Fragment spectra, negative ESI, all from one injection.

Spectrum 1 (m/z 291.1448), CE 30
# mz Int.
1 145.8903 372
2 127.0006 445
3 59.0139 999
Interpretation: The ion is C13H23O7-. Another ion of the same compound would help confirm this. (p = 0.94). It comes off at 2.4 min.
Annotated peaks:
- 59.0139 C2H3O2-

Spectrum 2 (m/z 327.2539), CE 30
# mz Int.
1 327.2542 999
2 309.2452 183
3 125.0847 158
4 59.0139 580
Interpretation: The ion is C19H35O4-. (p = 0.95). It comes off at 2.4 min.
Annotated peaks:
- 59.0139 C2H3O2-
- 327.2542 precursor

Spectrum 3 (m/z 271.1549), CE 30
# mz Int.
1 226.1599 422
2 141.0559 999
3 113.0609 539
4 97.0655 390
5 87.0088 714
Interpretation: The ion is C14H23O5-. (p = 0.97). It comes off at 2.4 min.
Annotated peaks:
- 87.0088 C3H3O3- (loss of C11H20O2)
- 97.0655 C6H9O- (loss of C8H14O4)
- 113.0609 C6H9O2- (loss of C8H14O3)
- 141.0559 C7H9O3- (loss of C7H14O2)

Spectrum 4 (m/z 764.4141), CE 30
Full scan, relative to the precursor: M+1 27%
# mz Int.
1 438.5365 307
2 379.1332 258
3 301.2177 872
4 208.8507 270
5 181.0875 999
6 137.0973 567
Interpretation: Unknown. It comes off at 2.4 min.

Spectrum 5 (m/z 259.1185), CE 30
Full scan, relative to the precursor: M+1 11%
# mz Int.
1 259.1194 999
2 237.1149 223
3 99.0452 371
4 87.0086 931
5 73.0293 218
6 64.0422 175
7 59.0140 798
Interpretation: The ion is C12H19O6-. (p = 1.00). It comes off at 2.4 min.
Annotated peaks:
- 59.0140 C2H3O2-
- 73.0293 C3H5O2- (loss of C9H14O4)
- 87.0086 C3H3O3- (loss of C9H16O3)
- 99.0452 C5H7O2- (loss of C7H12O4)
- 259.1194 precursor

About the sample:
Instrument: Thermo Orbitrap ID-X Tribrid
Method: negative mode lipidomics, C18
Run type: pooled QC
This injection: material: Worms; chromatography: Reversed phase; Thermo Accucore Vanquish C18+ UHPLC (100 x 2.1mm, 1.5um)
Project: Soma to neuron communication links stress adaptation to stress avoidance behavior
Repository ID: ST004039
